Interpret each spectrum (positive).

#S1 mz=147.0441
- TOP [> 50 %]: 65.039 [C5H5+],91.054 [C7H7+],119.049 [C8H7O+]
- HIGH [20–50 %]: 53.003 [C3HO+],147.044 [C9H7O2+ (precursor)]
- MID [5–20 %]: 50.016 [C4H2+•],51.023 [C4H3+],55.935,56.965,97.008,103.013,103.054 [C8H7+],120.052
- LOW [≤ 5 %]: 62.015
Annotation: The ion is C9H7O2+. Confidence 1.00. Retention time: 1.9 min.

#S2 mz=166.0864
- TOP [> 50 %]: 56.965,84.960,120.081 [C8H10N+ phenylalanine immonium]
- HIGH [20–50 %]: 50.016 [C4H2+•],51.023 [C4H3+],57.070 [C4H9+],102.970,103.054 [C8H7+]
- MID [5–20 %]: 74.975,91.054 [C7H7+ benzyl/tropylium],93.070 [C7H9+ (*Cc1ccccc1)],95.049 [C6H7O+],120.981,121.085
Annotation: [M+H]+ of C9H11NO2: Phenylalanine, NC(Cc1ccccc1)C(=O)O. Confidence 0.92. Retention time: 3.4 min.
Chance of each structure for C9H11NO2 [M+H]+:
- Phenylalanine, NC(Cc1ccccc1)C(=O)O (0.92)
- something else (0.08)

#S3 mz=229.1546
- TOP [> 50 %]: 70.065 [C4H8N+],229.155 [C11H21N2O3+ (precursor)]
- HIGH [20–50 %]: 56.965,58.065 [C3H8N+],142.086 [C7H12NO2+]
- MID [5–20 %]: 50.015,51.023 [C4H3+],53.003 [C3HO+],53.039 [C4H5+],55.935,57.070 [C4H9+],60.081 [C3H10N+],95.049 [C6H7O+],170.027
Annotation: The ion is C11H21N2O3+. Confidence 1.00. Retention time: 2.0 min.
Chance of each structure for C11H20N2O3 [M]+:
- Tmap, CC(C(=O)N1CCCC1C(=O)[O-])[N+](C)(C)C (0.30)
- something else (0.70)

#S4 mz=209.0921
- TOP [> 50 %]: 94.065 [C6H8N+],146.060 [C9H8NO+],192.065 [C10H10NO3+]
- HIGH [20–50 %]: 50.015 [C4H2+•],51.023 [C4H3+],56.965,57.070,74.024 [C2H4NO2+],95.049 [C6H7O+],118.065 [C8H8N+],120.044 [C7H6NO+],136.076 [C8H10NO+]
- MID [5–20 %]: 53.003 [C3HO+],132.045 [C8H6NO+]
Annotation: Formula C10H12N2O3, ion [M+H]+. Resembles Kynurenine (Nc1ccccc1C(=O)CC(N)C(=O)O) but not peak for peak; possibly an isomer. Class: Organic oxygen compounds > Organooxygen compounds. Retention time: 3.1 min.

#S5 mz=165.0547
- TOP [> 50 %]: 95.049 [C6H7O+],123.044 [C7H7O2+]
- HIGH [20–50 %]: 50.016 [C4H2+•],53.039 [C4H5+],56.965,91.054 [C7H7+],119.049 [C8H7O+]
- MID [5–20 %]: 51.023 [C4H3+],53.003 [C3HO+],65.039 [C5H5+],96.052,105.045,124.047,147.044 [C9H7O2+]
Annotation: The ion is C9H9O3+. Confidence 1.00. Retention time: 1.9 min.

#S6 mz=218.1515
- TOP [> 50 %]: 50.016 [C4H2+•],51.023 [C4H3+],53.039 [C4H5+],95.049 [C6H7O+],218.152 [C12H21NNaO+ (precursor)]
- HIGH [20–50 %]: 51.019,52.027,56.050 [C3H6N+],56.965,84.045 [C4H6NO+],90.055,96.053,130.050,141.001
Annotation: The ion is C12H21NNaO+. Another ion of the same compound would help confirm this. Confidence 0.93. Retention time: 1.4 min.

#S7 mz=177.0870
- TOP [> 50 %]: 56.050 [C3H6N+],102.055 [C4H8NO2+]
- MID [5–20 %]: 56.965,177.088 [C6H13N2O4+ (precursor)]
- LOW [≤ 5 %]: 172.952
Annotation: C6H13N2O4+; most likely C6H12N2O4 as [M+H]+. No structure assigned. Class: Carboxylic acids and derivatives. Confidence 1.00. Retention time: 1.3 min.
Chance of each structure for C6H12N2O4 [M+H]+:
- Ethylenediaminediacetic acid, O=C(O)CNCCNCC(=O)O (0.49)
- 2-amino-3-(carboxymethylamino)butanoic acid, CC(NCC(=O)O)C(N)C(=O)O (0.05)
- 2-amino-4-(carboxymethylamino)butanoic acid, NC(CCNCC(=O)O)C(=O)O (in silico) (0.03)
- something else (0.43)

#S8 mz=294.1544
- TOP [> 50 %]: 86.096 [C5H12N+],128.107 [C7H14NO+],132.065 [C5H10NO3+],160.061 [C6H10NO4+]
- HIGH [20–50 %]: 56.050 [C3H6N+],74.060 [C3H8NO+],86.060 [C4H8NO+],132.102 [C6H14NO2+],161.064,174.112 [C8H16NO3+]
- MID [5–20 %]: 55.935,88.039 [C3H6NO2+],276.144 [C12H22NO6+],294.155 [C12H24NO7+ (precursor)]
Annotation: C12H24NO7+; most likely C12H23NO7 as [M+H]+. No structure assigned. Confidence 0.96. Retention time: 2.5 min.

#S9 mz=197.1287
- TOP [> 50 %]: 55.055 [C4H7+],67.054 [C5H7+]
- HIGH [20–50 %]: 53.003 [C3HO+],57.070 [C4H9+],69.070 [C5H9+],81.070 [C6H9+],95.085 [C7H11+]
- MID [5–20 %]: 55.018 [C3H3O+],70.065 [C4H8N+],72.081 [C4H10N+],82.065 [C5H8N+],83.085 [C6H11+],84.044 [C4H6NO+],135.046
Annotation: The ion is C10H17N2O2+. Confidence 0.93. Retention time: 3.6 min.

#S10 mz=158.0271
- TOP [> 50 %]: 50.016 [C4H2+•],53.039 [C4H5+],55.935,95.049 [C6H7O+]
- HIGH [20–50 %]: 51.023 [C4H3+],72.937,97.008,141.001 [C6H5O2S+]
- MID [5–20 %]: 71.929,77.039 [C6H5+],90.948,105.045,125.002,128.951
Annotation: The ion is C6H8NO2S+. Class: Benzene and substituted derivatives. Confidence 1.00. Retention time: 1.9 min.

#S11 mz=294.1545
- TOP [> 50 %]: 132.066 [C5H10NO3+],160.061 [C6H10NO4+]
- HIGH [20–50 %]: 56.050 [C3H6N+],74.060 [C3H8NO+],86.060 [C4H8NO+],88.039 [C3H6NO2+],114.055 [C5H8NO2+]
- MID [5–20 %]: 60.045 [C2H6NO+],102.055 [C4H8NO2+],161.063,276.144 [C12H22NO6+]
- LOW [≤ 5 %]: 86.097 [C5H12N+],133.069
Annotation: C12H24NO7+; most likely C12H23NO7 as [M+H]+. No structure assigned. Class: Carboxylic acids and derivatives. Confidence 0.95. Retention time: 2.1 min.

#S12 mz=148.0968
- TOP [> 50 %]: 74.024 [C2H4NO2+]
- MID [5–20 %]: 56.050 [C3H6N+],84.045 [C4H6NO+],84.081 [C5H10N+]
- LOW [≤ 5 %]: 56.965,130.050,130.086 [C6H12NO2+]
Annotation: The ion is C6H14NO3+. Class: Carboxylic acids and derivatives. Confidence 1.00. Retention time: 1.4 min.

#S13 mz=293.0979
- TOP [> 50 %]: 132.066 [C5H10NO3+],160.060 [C6H10NO4+ (*CCN(CC(=O)O)CC(=O)O)]
- HIGH [20–50 %]: 56.050 [C3H6N+],86.060 [C4H8NO+],293.098 [C10H17N2O8+ (precursor)]
- MID [5–20 %]: 60.045 [C2H6NO+],74.060 [C3H8NO+],88.039 [C3H6NO2+],102.055 [C4H8NO2+],114.055 [C5H8NO2+]
Annotation: Putatively EDTA (C10H16N2O8, [M+H]+): O=C(O)CN(CCN(CC(=O)O)CC(=O)O)CC(=O)O. Belongs to Organic acids and derivatives > Carboxylic acids and derivatives. Retention time: 1.6 min.

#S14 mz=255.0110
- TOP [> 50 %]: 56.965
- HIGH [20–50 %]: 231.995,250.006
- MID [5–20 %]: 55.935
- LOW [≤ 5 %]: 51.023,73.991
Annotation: Not annotated. Retention time: 3.3 min.

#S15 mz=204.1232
- TOP [> 50 %]: 85.028 [C4H5O2+ acylcarnitine marker]
- HIGH [20–50 %]: 60.081 [C3H10N+ protonated trimethylamine],204.123 [C9H18NO4+ (precursor)]
- MID [5–20 %]: 145.050 [C6H9O4+ (*CC(CC(=O)O)OC(C)=O)]
- LOW [≤ 5 %]: 57.034 [C3H5O+],58.065 [C3H8N+ dimethyliminium],86.032,133.008
Annotation: [M]+, C9H18NO4, CC(=O)OC(CC(=O)O)C[N+](C)(C)C, Acetylcarnitine [level 2]. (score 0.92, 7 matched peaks). Retention time: 1.5 min.

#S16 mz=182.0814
- TOP [> 50 %]: 55.935,91.054 [C7H7+ benzyl/tropylium],136.076 [C8H10NO+ tyrosine immonium],165.055 [C9H9O3+]
- HIGH [20–50 %]: 50.016 [C4H2+•],51.023 [C4H3+],72.937,90.948,95.049 [C6H7O+ (*c1ccc(O)cc1)],113.964,119.049 [C8H7O+],123.044 [C7H7O2+]
- MID [5–20 %]: 56.942,131.974
Annotation: [M+H]+ of C9H11NO3: Tyrosine, NC(Cc1ccc(O)cc1)C(=O)O. Confidence 0.98. Retention time: 1.9 min.
Chance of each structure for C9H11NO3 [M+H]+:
- Tyrosine, NC(Cc1ccc(O)cc1)C(=O)O (0.98)
- something else (0.02)

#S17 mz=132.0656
- TOP [> 50 %]: 90.055 [C3H8NO2+]
- MID [5–20 %]: 56.050 [C3H6N+],58.065 [C3H8N+],86.060 [C4H8NO+],87.055
- LOW [≤ 5 %]: 74.060 [C3H8NO+]
Annotation: The ion is C5H10NO3+. Class: Carboxylic acids and derivatives. Possibly formed in the source. Confidence 1.00. Retention time: 1.3 min.

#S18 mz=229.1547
- TOP [> 50 %]: 70.065 [C4H8N+],229.155 [C11H21N2O3+ (precursor)]
- HIGH [20–50 %]: 58.065 [C3H8N+],142.086 [C7H12NO2+]
- MID [5–20 %]: 56.965,59.073,60.081 [C3H10N+],114.055 [C5H8NO2+]
Annotation: The ion is C11H21N2O3+. Confidence 1.00. Retention time: 1.5 min.
Chance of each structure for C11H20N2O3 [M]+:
- Tmap, CC(C(=O)N1CCCC1C(=O)[O-])[N+](C)(C)C (0.30)
- something else (0.70)

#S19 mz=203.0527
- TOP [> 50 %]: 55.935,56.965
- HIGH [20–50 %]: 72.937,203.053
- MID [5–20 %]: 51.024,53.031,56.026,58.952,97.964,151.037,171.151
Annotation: No annotation. Retention time: 2.1 min.

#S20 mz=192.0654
- TOP [> 50 %]: 146.060 [C9H8NO+]
- HIGH [20–50 %]: 51.023 [C4H3+],91.054 [C7H7+],94.065 [C6H8N+],132.045 [C8H6NO+],150.055 [C8H8NO2+],174.055 [C10H8NO2+]
- MID [5–20 %]: 50.016 [C4H2+•],53.003 [C3HO+],99.008 [C4H3O3+],104.050 [C7H6N+],118.066 [C8H8N+],120.045 [C7H6NO+],192.065 [C10H10NO3+ (precursor)]
Annotation: The ion is C10H10NO3+. Confidence 1.00. Retention time: 3.1 min.

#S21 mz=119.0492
- TOP [> 50 %]: 65.039 [C5H5+],91.054 [C7H7+]
- HIGH [20–50 %]: 97.008,119.049 [C8H7O+ (precursor)]
- MID [5–20 %]: 50.016 [C4H2+•],51.023 [C4H3+],53.003 [C3HO+],58.065,72.081,92.058,95.049
- LOW [≤ 5 %]: 53.039 [C4H5+],55.055,59.931
Annotation: The ion is C8H7O+. Possibly formed in the source. Confidence 1.00. Retention time: 1.9 min.

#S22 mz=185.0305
- TOP [> 50 %]: 142.025 [C4H4N3O3+]
- HIGH [20–50 %]: 56.965,69.992 [C2NO2+],71.024 [C2H3N2O+],114.030 [C3H4N3O2+]
- MID [5–20 %]: 53.998 [C2NO+],55.055,55.935,57.070,57.935,72.937,113.964
- LOW [≤ 5 %]: 69.070
Annotation: C5H5N4O4+; most likely C5H4N4O4 as [M+H]+. No structure assigned. Confidence 0.96. Retention time: 1.6 min.
Chance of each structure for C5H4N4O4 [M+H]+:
- 5-Hydroxyisourate, O=C1N=C(O)C2(O)NC(O)=NC2=N1 (0.15)
- 4-hydroxy-3,9-dihydropurine-2,6,8-trione, O=C1N=C2C(=O)NC(=O)NC2(O)N1 (0.08)
- 7-hydroxy-3,9-dihydropurine-2,6,8-trione, O=c1[nH]c(=O)c2c([nH]1)[nH]c(=O)n2O (0.07)
- 1,3,6,8-Tetraazaspiro[4.4]nonane-2,4,7,9-tetrone, O=C1NC(=O)C2(N1)NC(=O)NC2=O (0.05)
- NC(=O)N=C1C(=O)NC(=O)NC1=O (in silico) (0.05)
- something else (0.60)

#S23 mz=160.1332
- TOP [> 50 %]: 55.055 [C4H7+],60.081 [C3H10N+],160.133 [C8H18NO2+ (precursor)]
- HIGH [20–50 %]: 101.060 [C5H9O2+]
- MID [5–20 %]: 53.039 [C4H5+],56.050 [C3H6N+],58.065 [C3H8N+],59.049 [C3H7O+],83.049 [C5H7O+],97.008
- LOW [≤ 5 %]: 95.049,132.066,138.034
Annotation: The ion is C8H18NO2+. Confidence 1.00. Retention time: 1.4 min.

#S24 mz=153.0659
- TOP [> 50 %]: 153.066 [C7H9N2O2+ (precursor)]
- MID [5–20 %]: 50.015 [C4H2+•],53.003 [C3HO+],53.039 [C4H5+],55.055 [C4H7+],65.039 [C5H5+],67.042,78.034 [C5H4N+],80.049 [C5H6N+],96.045 [C5H6NO+],110.060 [C6H8NO+],126.055 [C6H8NO2+]
- LOW [≤ 5 %]: 51.023 [C4H3+],56.965
Annotation: [M+H]+ of C7H8N2O2: N1-Methyl-2-pyridone-5-carboxamide, Cn1cc(C(N)=O)ccc1=O. Class: Pyridines and derivatives. Confidence 0.92. Retention time: 2.2 min.
Chance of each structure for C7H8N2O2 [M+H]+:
- N1-Methyl-2-pyridone-5-carboxamide, Cn1cc(C(N)=O)ccc1=O (0.92)
- something else (0.08)

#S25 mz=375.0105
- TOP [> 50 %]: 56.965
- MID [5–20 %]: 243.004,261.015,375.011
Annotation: No annotation. Retention time: 1.7 min.

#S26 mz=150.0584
- TOP [> 50 %]: 56.050 [C3H6N+],61.011 [C2H5S+],104.053 [C4H10NS+]
- HIGH [20–50 %]: 133.032 [C5H9O2S+]
- MID [5–20 %]: 56.965,74.024 [C2H4NO2+],74.060 [C3H8NO+],102.055 [C4H8NO2+],150.059 [C5H12NO2S+ (precursor)]
- LOW [≤ 5 %]: 87.026 [C4H7S+]
Annotation: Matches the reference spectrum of Methionine. Formula C5H11NO2S, ion [M+H]+, structure C(N)(CCSC)C(=O)O. (Organic acids and derivatives / Carboxylic acids and derivatives). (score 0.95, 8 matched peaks). Retention time: 1.5 min.

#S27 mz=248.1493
- TOP [> 50 %]: 85.028 [C4H5O2+]
- HIGH [20–50 %]: 248.150 [C11H22NO5+ (precursor)]
- MID [5–20 %]: 56.965,60.081 [C3H10N+],103.039 [C4H7O3+]
Annotation: Fragments are those of a acylcarnitine. Mass fits CAR 4:0;O, C11H21NO5, as [M+H]+. Retention time: 1.8 min.

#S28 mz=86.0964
- TOP [> 50 %]: 56.050 [C3H6N+],69.070 [C5H9+],86.096 [C5H12N+ (precursor)]
- HIGH [20–50 %]: 53.003,56.965,57.058
- MID [5–20 %]: 58.065 [C3H8N+]
- LOW [≤ 5 %]: 55.935
Annotation: The ion is C5H12N+. Confidence 1.00. Retention time: 2.0 min.

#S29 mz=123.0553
- TOP [> 50 %]: 80.050 [C5H6N+],123.055 [C6H7N2O+ (precursor)]
- HIGH [20–50 %]: 53.039 [C4H5+],96.045 [C5H6NO+]
- MID [5–20 %]: 50.016 [C4H2+•],51.023 [C4H3+],52.018 [C3H2N+],56.965,79.054,95.049
- LOW [≤ 5 %]: 53.002,67.055
Annotation: [M+H]+ of C6H6N2O. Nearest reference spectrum Nicotinamide, NC(=O)c1cccnc1; the fit is partial, so an isomer is as likely. Class: Organoheterocyclic compounds / Pyridines and derivatives. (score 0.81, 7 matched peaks). Retention time: 1.7 min.

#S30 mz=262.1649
- TOP [> 50 %]: 85.028 [C4H5O2+],262.164 [C12H24NO5+ (precursor)]
- HIGH [20–50 %]: 59.049 [C3H7O+]
- MID [5–20 %]: 58.065 [C3H8N+],60.081 [C3H10N+]
- LOW [≤ 5 %]: 54.994,56.965,214.148
Annotation: [M+H]+ of CAR 5:0;O, C12H23NO5 (rule-based lipid annotation). Retention time: 2.5 min.

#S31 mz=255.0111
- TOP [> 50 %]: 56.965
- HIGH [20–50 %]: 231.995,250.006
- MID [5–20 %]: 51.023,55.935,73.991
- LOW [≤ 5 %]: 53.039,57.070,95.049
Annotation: No confident match or formula. Retention time: 2.1 min.

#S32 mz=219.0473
- TOP [> 50 %]: 50.016 [C4H2+•],51.023 [C4H3+],53.039 [C4H5+],95.049 [C6H7O+]
- HIGH [20–50 %]: 56.965,141.000 [C6H5O2S+ (*S(=O)(=O)c1ccccc1)],219.047 [C12H11O2S+ (precursor)]
- MID [5–20 %]: 54.042,65.040 [C5H5+],77.039 [C6H5+ phenyl],154.077
- LOW [≤ 5 %]: 52.034,53.003 [C3HO+]
Annotation: [M+H]+ of C12H10O2S: Diphenylsulfone, O=S(=O)(c1ccccc1)c1ccccc1. Class: Benzene and substituted derivatives. Confidence 0.92. Retention time: 2.8 min.
Chance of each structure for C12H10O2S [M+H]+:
- Diphenylsulfone, O=S(=O)(c1ccccc1)c1ccccc1 (0.92)
- something else (0.08)

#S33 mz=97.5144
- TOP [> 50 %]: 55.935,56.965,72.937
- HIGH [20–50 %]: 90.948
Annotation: No annotation. Retention time: 3.0 min.

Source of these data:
Source: Homo sapiens
Mass spectrometer: Q Exactive
Study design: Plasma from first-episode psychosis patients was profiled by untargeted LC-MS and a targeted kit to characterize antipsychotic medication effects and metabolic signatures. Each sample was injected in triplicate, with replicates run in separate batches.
Material: plasma
Clinical group: first episode psychosis
Study: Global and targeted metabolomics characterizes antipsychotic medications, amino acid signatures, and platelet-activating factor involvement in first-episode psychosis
